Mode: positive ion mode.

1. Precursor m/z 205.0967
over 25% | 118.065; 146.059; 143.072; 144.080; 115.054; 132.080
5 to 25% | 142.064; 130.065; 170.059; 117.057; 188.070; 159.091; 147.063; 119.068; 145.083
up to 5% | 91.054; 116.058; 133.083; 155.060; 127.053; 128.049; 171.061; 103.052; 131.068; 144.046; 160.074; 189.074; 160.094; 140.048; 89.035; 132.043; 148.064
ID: Neutral formula C11H12N2O2 ([M+H]+); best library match Tryptophan, SMILES c1(CC(N)C(=O)O)c[nH]c2ccccc12. (Organoheterocyclic compounds / Indoles and derivatives). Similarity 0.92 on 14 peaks. RT = 0.9 min.
Peak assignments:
- 91.054: C7H7+
- 115.054: C9H7+ loss of C2H6N2O2
- 118.065: C8H8N+ (piece *c1c[nH]c2ccccc12)
- 127.053: C10H7+ loss of CH6N2O2
- 130.065: C9H8N+ indolylmethyl (quinolinium)
- 132.080: C9H10N+ (piece *Cc1c[nH]c2ccccc12)
- 142.064: C10H8N+ loss of CH5NO2
- 144.080: C10H10N+ loss of CH3NO2
- 146.059: C9H8NO+ loss of C2H5NO
- 159.091: C10H11N2+ tryptophan immonium
- 170.059: C11H8NO+ loss of H2O + NH3
- 188.070: C11H10NO2+ loss of NH3

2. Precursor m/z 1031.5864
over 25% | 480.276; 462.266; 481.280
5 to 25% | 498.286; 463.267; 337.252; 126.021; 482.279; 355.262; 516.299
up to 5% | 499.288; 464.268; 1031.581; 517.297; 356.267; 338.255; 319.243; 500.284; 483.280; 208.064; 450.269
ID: Ion formula C52H91N2O14S2+; adduct and structure open. Class: Steroids and steroid derivatives. RT = 5.0 min.
Peak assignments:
- 126.021: C2H8NO3S+
- 355.262: C24H35O2+
- 1031.581: precursor
Possible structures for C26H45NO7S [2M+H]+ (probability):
- taurohyocholic acid, CC(CCC(=O)NCCS(=O)(=O)O)C1CCC2C3C(O)C(O)C4CC(O)CCC4(C)C3CCC12C: 30%
- something else: 70%

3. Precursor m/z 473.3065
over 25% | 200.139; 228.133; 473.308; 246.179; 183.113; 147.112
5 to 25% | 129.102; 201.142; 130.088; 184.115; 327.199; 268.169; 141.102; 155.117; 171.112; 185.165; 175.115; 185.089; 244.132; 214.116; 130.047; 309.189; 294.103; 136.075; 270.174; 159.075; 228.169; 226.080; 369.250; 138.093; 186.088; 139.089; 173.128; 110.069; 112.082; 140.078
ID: Ion C21H41N6O6+, likely [M+H]+ of C21H40N6O6; structure open. Class: Polypeptides. RT = 0.6 min.
Peak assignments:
- 136.075: C8H10NO+
- 141.102: C7H13N2O+
- 147.112: C6H15N2O2+
- 155.117: C8H15N2O+
- 159.075: C6H11N2O3+
- 171.112: C8H15N2O2+
- 173.128: C8H17N2O2+
- 183.113: C9H15N2O2+
- 185.165: C10H21N2O+
- 186.088: C7H12N3O3+
- 200.139: C9H18N3O2+
- 226.080: C9H12N3O4+
- 228.133: C10H18N3O3+
- 228.169: C11H22N3O2+
- 244.132: C15H18NO2+
- 268.169: C18H22NO+
- 270.174: C8H24N5O5+
- 369.250: C18H33N4O4+
- 473.308: precursor
Possible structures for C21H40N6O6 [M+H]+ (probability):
- CC(C)CC(NC(=O)C(N)CC(N)=O)C(=O)NC(C(=O)NC(CCCCN)C(=O)O)C(C)C (in silico): 8%
- CCC(C)C(NC(=O)C(N)CC(N)=O)C(=O)NC(C(=O)NC(CCCCN)C(=O)O)C(C)C (in silico): 6%
- something else: 86%

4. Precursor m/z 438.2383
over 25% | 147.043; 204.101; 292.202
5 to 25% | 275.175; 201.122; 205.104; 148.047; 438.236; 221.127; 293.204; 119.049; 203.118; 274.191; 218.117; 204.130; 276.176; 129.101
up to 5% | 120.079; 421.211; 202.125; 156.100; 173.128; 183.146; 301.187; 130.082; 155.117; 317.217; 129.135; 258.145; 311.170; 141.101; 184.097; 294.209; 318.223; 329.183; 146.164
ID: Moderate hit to Dicoumaroyl Spermidine, O=C(C=Cc1ccc(O)cc1)NCCCCNCCCNC(=O)C=Cc1ccc(O)cc1; C25H31N3O4 as [M+H]+. The formula is firmer than the structure. Class: Benzenoids > Benzene and substituted derivatives. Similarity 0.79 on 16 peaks. RT = 3.9 min.
Peak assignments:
- 119.049: C8H7O+
- 146.164: C7H20N3+
- 147.043: C9H7O2+
- 203.118: C12H15N2O+
- 204.101: C12H14NO2+
- 221.127: C12H17N2O2+
- 274.191: C16H24N3O+
- 275.175: C16H23N2O2+
- 292.202: C16H26N3O2+
- 421.211: C25H29N2O4+ loss of NH3
- 438.236: precursor

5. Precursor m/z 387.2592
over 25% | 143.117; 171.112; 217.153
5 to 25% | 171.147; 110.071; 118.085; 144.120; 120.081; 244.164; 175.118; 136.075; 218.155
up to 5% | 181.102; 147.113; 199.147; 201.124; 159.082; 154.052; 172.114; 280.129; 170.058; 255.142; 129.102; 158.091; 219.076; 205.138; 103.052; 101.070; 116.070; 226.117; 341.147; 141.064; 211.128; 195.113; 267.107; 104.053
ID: Ion C18H35N4O5+, likely [M+H]+ of C18H34N4O5; structure open. Class: Polypeptides. RT = 2.8 min.
Peak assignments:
- 110.071: C5H8N3+
- 118.085: C5H12NO2+
- 136.075: C8H10NO+
- 143.117: C7H15N2O+
- 147.113: C6H15N2O2+
- 171.112: C8H15N2O2+
- 171.147: C9H19N2O+
- 175.118: C6H15N4O2+
- 181.102: C14H13+
- 199.147: C15H19+
- 201.124: C9H17N2O3+
- 217.153: C10H21N2O3+
- 244.164: C11H22N3O3+
Possible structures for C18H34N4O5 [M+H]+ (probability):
- CC(N)C(=O)NC(C(=O)NC(C(=O)NC(C(=O)O)C(C)C)C(C)C)C(C)C (in silico): 16%
- something else: 84%

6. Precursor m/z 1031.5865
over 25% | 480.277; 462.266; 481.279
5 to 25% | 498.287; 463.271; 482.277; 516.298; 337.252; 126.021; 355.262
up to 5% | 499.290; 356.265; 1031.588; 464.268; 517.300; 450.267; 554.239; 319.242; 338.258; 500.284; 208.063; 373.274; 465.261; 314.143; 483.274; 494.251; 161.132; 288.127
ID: Ion formula C52H91N2O14S2+; adduct and structure open. Class: Steroids and steroid derivatives. RT = 5.0 min.
Peak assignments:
- 126.021: C2H8NO3S+
- 1031.588: precursor
Possible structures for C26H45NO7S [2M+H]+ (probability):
- taurohyocholic acid, CC(CCC(=O)NCCS(=O)(=O)O)C1CCC2C3C(O)C(O)C4CC(O)CCC4(C)C3CCC12C: 30%
- something else: 70%

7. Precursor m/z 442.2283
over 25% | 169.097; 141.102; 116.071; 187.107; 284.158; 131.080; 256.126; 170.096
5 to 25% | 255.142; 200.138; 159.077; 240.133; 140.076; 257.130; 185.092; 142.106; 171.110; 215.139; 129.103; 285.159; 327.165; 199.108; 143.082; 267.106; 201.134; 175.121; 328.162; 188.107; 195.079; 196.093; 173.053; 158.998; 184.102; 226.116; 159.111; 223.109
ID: Ion C19H32N5O7+, likely [M+H]+ of C19H31N5O7; structure open. Class: Polypeptides. RT = 0.6 min.
Peak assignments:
- 116.071: C5H10NO2+
- 131.080: C5H11N2O2+
- 141.102: C7H13N2O+
- 143.082: C6H11N2O2+
- 159.077: C6H11N2O3+
- 169.097: C8H13N2O2+
- 170.096: C12H12N+
- 175.121: C11H15N2+
- 185.092: C8H13N2O3+
- 187.107: C8H15N2O3+
- 188.107: C12H14NO+
- 196.093: C5H14N3O5+
- 199.108: C9H15N2O3+
- 200.138: C9H18N3O2+
- 201.134: C8H17N4O2+
- 215.139: C10H19N2O3+
- 226.116: C10H16N3O3+
- 240.133: C11H18N3O3+
- 267.106: C11H15N4O4+
- 284.158: C13H22N3O4+
- 327.165: C14H23N4O5+
Possible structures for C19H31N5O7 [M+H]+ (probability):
- CC(N)C(=O)NC(CO)C(=O)N1CCCC1C(=O)NC(C)C(=O)N1CCCC1C(=O)O (in silico): 11%
- CC(NC(=O)C1CCCN1C(=O)C(C)NC(=O)C(N)CO)C(=O)N1CCCC1C(=O)O (in silico): 6%
- something else: 83%

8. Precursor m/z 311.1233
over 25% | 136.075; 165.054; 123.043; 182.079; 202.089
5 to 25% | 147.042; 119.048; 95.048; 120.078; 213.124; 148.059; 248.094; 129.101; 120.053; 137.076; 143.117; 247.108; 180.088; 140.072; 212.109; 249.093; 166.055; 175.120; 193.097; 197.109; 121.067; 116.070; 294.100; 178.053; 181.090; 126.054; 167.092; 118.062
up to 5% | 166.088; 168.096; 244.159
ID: C14H18N2O6, [M+H]+: Glutamyltyrosine or an isomer (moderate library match). c1(CC(N=C(O)CCC(N)C(=O)O)C(=O)O)ccc(O)cc1 Ambiguous: alpha-Glutamyl-Tyrosine (NC(CCC(=O)O)C(=O)NC(Cc1ccc(O)cc1)C(=O)O) fits too. Class: Carboxylic acids and derivatives. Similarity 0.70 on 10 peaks. RT = 0.6 min.
Peak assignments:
- 95.048: C6H7O+
- 119.048: C8H7O+
- 123.043: C7H7O2+
- 136.075: C8H10NO+
- 147.042: C9H7O2+
- 165.054: C9H9O3+

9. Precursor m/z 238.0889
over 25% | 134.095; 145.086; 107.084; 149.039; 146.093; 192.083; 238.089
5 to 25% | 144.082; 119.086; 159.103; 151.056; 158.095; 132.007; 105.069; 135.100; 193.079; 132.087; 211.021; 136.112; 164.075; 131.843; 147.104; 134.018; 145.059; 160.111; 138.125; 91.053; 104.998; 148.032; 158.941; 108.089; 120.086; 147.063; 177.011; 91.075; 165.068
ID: Ion C12H16NO2S+, likely [M+H]+ of C12H15NO2S; structure open. Class: Carboxylic acids and derivatives. RT = 4.2 min.
Peak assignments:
- 91.053: C7H7+
- 91.075: C4H11O2+
- 105.069: C8H9+
- 107.084: C8H11+
- 119.086: C9H11+
- 134.095: C9H12N+
- 136.112: C9H14N+
- 151.056: C9H11S+ loss of C3H5NO2
- 158.095: C11H12N+ loss of CH4O2S
- 160.111: C11H14N+ loss of CH2O2S
- 192.083: C11H14NS+ loss of CH2O2
- 238.089: precursor
Possible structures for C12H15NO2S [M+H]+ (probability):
- 2-(3,4-dimethylphenyl)-1,3-thiazolidine-4-carboxylic acid, Cc1ccc(C2NC(C(=O)O)CS2)cc1C: 16%
- 2-(3,5-dimethylphenyl)-1,3-thiazolidine-4-carboxylic acid, Cc1cc(C)cc(C2NC(C(=O)O)CS2)c1: 16%
- something else: 68%

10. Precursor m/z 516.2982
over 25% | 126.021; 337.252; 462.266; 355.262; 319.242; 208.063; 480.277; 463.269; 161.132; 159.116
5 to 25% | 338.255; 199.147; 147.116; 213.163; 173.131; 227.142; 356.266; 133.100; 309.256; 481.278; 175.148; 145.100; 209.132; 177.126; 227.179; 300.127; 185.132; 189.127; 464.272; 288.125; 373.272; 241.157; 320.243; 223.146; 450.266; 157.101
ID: Ion C26H46NO7S+, likely [M+H]+ of C26H45NO7S; structure open. RT = 5.0 min.
Peak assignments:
- 126.021: C2H8NO3S+
- 133.100: C10H13+
- 145.100: C11H13+
- 147.116: C11H15+
- 157.101: C12H13+
- 159.116: C12H15+
- 161.132: C12H17+
- 173.131: C13H17+
- 175.148: C13H19+
- 177.126: C12H17O+
- 185.132: C14H17+
- 189.127: C13H17O+
- 199.147: C15H19+
- 208.063: C7H14NO4S+
- 209.132: C16H17+
- 213.163: C16H21+
- 223.146: C17H19+
- 227.142: C16H19O+
- 227.179: C17H23+
- 241.157: C17H21O+
- 288.125: C13H22NO4S+
- 300.127: C14H22NO4S+
- 309.256: C23H33+
- 373.272: C24H37O3+
- 450.266: C25H40NO4S+ loss of CH6O3
- 462.266: C26H40NO4S+ loss of 3 H2O
- 480.277: C26H42NO5S+ loss of 2 H2O
Possible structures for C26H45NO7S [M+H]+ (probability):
- taurohyocholic acid, CC(CCC(=O)NCCS(=O)(=O)O)C1CCC2C3C(O)C(O)C4CC(O)CCC4(C)C3CCC12C: 30%
- CC(CCC(=O)NCCS(=O)(=O)O)C1CCC2C3(O)CCC4CC(O)CCC4(C)C3CC(O)C12C: 5%
- CC(CCC(=O)NCCS(=O)(=O)O)C1CCC2C3CC(O)C4CC(O)CCC4(C)C3CC(O)C12C: 3%
- something else: 62%

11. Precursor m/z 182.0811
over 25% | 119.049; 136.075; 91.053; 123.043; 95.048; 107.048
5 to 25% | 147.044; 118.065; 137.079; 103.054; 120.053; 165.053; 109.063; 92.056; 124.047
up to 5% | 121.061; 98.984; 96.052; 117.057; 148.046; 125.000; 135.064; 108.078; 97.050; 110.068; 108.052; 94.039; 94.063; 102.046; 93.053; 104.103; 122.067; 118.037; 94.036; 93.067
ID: Level 2: Tyrosine | C9H11NO3 | [M+H]+ | NC(Cc1ccc(O)cc1)C(=O)O Isomers are not excluded. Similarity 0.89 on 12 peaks. RT = 0.4 min.
Peak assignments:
- 91.053: C7H7+ benzyl/tropylium
- 95.048: C6H7O+ (piece *c1ccc(O)cc1)
- 103.054: C8H7+ loss of CH5NO3
- 107.048: C7H7O+ hydroxybenzyl
- 109.063: C7H9O+ (piece *Cc1ccc(O)cc1)
- 118.065: C8H8N+ loss of CH2O2 + H2O
- 119.049: C8H7O+ loss of CH5NO2
- 123.043: C7H7O2+ loss of C2H5NO
- 136.075: C8H10NO+ tyrosine immonium
- 147.044: C9H7O2+ loss of H2O + NH3
- 165.053: C9H9O3+ loss of NH3

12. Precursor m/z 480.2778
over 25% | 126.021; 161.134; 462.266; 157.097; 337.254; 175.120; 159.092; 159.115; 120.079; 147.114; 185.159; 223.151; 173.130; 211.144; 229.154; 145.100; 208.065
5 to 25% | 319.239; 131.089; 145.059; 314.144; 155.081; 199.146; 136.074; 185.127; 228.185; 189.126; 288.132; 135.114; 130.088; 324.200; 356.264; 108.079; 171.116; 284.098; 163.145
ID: Ion formula C26H42NO5S+; adduct and structure open. Class: Steroids and steroid derivatives. RT = 5.0 min.
Peak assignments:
- 108.079: C7H10N+
- 126.021: C2H8NO3S+
- 131.089: C7H15S+
- 136.074: C8H10NO+
- 145.100: C11H13+
- 159.115: C12H15+
- 161.134: C9H21S+
- 171.116: C13H15+
- 189.126: C13H17O+
- 199.146: C15H19+
- 223.151: C14H23S+
- 314.144: C15H24NO4S+
- 319.239: C24H31+
- 324.200: C18H30NO2S+
- 462.266: C26H40NO4S+ loss of H2O

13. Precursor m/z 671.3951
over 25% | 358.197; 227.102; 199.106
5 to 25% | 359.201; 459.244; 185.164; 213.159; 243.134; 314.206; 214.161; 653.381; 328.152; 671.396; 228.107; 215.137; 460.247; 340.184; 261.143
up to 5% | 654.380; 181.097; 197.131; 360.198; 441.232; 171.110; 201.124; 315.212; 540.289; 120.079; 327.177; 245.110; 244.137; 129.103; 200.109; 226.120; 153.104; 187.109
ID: Ion C31H55N6O10+, likely [M+H]+ of C31H54N6O10; structure open. RT = 4.3 min.
Peak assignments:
- 181.097: C9H13N2O2+
- 185.164: C10H21N2O+
- 197.131: C15H17+
- 199.106: C9H15N2O3+
- 201.124: C9H17N2O3+
- 213.159: C11H21N2O2+
- 314.206: C15H28N3O4+
- 358.197: C16H28N3O6+
- 459.244: C20H35N4O8+
- 540.289: C26H42N3O9+
- 653.381: C31H53N6O9+ loss of H2O
- 671.396: precursor

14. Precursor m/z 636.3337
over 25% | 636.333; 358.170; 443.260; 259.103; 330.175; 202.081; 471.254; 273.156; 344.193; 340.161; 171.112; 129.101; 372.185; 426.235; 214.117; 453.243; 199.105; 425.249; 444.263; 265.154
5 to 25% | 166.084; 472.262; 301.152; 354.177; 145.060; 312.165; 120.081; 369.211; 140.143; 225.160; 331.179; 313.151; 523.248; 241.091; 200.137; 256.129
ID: Ion C29H46N7O9+, likely [M+H]+ of C29H45N7O9; structure open. Class: Polypeptides. RT = 3.9 min.
Peak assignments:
- 140.143: C9H18N+
- 145.060: C5H9N2O3+
- 171.112: C8H15N2O2+
- 225.160: C12H21N2O2+
- 265.154: C14H21N2O3+
- 273.156: C11H21N4O4+
- 523.248: C23H35N6O8+
- 636.333: precursor

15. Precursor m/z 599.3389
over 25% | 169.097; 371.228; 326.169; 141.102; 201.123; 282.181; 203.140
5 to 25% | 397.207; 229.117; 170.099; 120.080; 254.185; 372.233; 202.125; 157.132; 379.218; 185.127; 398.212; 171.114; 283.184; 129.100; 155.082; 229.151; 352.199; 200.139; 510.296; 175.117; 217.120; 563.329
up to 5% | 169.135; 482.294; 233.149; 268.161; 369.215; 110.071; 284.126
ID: Ion C27H47N6O9+, likely [M+H]+ of C27H46N6O9; structure open. Class: Polypeptides. RT = 4.0 min.
Peak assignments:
- 110.071: C5H8N3+
- 141.102: C7H13N2O+
- 155.082: C7H11N2O2+
- 157.132: C8H17N2O+
- 169.097: C8H13N2O2+
- 175.117: C6H15N4O2+
- 185.127: C9H17N2O2+
- 200.139: C9H18N3O2+
- 201.123: C9H17N2O3+
- 203.140: C9H19N2O3+
- 254.185: C13H24N3O2+
- 268.161: C8H22N5O5+
- 282.181: C14H24N3O3+
- 326.169: C15H24N3O5+
- 352.199: C16H26N5O4+
- 369.215: C17H29N4O5+
- 397.207: C18H29N4O6+
- 482.294: C23H40N5O6+

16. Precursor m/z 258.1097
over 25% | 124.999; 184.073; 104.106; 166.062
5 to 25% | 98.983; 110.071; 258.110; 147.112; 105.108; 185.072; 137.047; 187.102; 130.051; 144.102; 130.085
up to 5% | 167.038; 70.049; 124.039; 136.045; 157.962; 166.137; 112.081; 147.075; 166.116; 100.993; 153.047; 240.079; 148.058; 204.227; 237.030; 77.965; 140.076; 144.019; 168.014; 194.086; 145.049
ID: Ion formula C8H21NO6P+; adduct and structure open. RT = 0.3 min.
Peak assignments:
- 98.983: H4O4P+
- 104.106: C5H14NO+
- 124.039: C6H6NO2+
- 124.999: C2H6O4P+
- 130.085: C6H12NO2+
- 144.102: C7H14NO2+
- 166.062: C5H13NO3P+ loss of C3H8O3
- 184.073: C5H15NO4P+ loss of C3H6O2
- 258.110: precursor

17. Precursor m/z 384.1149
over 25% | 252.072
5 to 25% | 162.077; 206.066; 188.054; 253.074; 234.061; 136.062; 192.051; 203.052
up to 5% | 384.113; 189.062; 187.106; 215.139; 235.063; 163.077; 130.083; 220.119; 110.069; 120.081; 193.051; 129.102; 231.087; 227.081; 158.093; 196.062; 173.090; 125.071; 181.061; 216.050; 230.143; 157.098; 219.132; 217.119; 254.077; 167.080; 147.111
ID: C14H17N5O8, [M+H]+: S-N6-succinyladenosine or an isomer (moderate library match). O=C(O)CC(Nc1ncnc2c1ncn2C1OC(CO)C(O)C1O)C(=O)O. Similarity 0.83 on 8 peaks. RT = 0.6 min.
Peak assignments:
- 136.062: C5H6N5+
- 252.072: C9H10N5O4+
- 384.113: precursor

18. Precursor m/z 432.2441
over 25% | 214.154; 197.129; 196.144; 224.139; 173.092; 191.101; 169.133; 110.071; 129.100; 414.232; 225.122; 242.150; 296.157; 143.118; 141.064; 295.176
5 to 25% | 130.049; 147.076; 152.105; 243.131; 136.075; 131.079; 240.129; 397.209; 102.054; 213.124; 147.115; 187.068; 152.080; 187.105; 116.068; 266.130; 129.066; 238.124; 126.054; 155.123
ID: Ion C18H34N5O7+, likely [M+H]+ of C18H33N5O7; structure open. RT = 0.7 min.
Peak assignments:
- 102.054: C4H8NO2+
- 110.071: C5H8N3+
- 126.054: C6H8NO2+
- 129.066: C5H9N2O2+
- 130.049: C5H8NO3+
- 136.075: C8H10NO+
- 143.118: C7H15N2O+
- 147.076: C5H11N2O3+
- 147.115: C11H15+
- 169.133: C9H17N2O+
- 173.092: C7H13N2O3+
- 191.101: C7H15N2O4+
- 196.144: C10H18N3O+
- 197.129: C10H17N2O2+
- 213.124: C10H17N2O3+
- 214.154: C10H20N3O2+
- 224.139: C11H18N3O2+
- 225.122: C11H17N2O3+
- 240.129: C6H18N5O5+
- 242.150: C11H20N3O3+
- 243.131: C6H19N4O6+
- 397.209: C18H29N4O6+ loss of H2O + NH3
- 414.232: C18H32N5O6+ loss of H2O
Possible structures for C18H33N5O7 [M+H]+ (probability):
- CC(C)CC(NC(=O)C(N)CCC(N)=O)C(=O)NC(C)C(=O)NC(C(=O)O)C(C)O (in silico): 12%
- CCC(C)C(NC(=O)C(N)CCC(N)=O)C(=O)NC(C)C(=O)NC(C(=O)O)C(C)O (in silico): 6%
- something else: 82%

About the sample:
Sample origin: Mus musculus
MS platform: maXis
Preparation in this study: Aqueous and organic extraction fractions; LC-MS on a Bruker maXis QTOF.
Extract: aqueous
Dataset: Mouse dataset
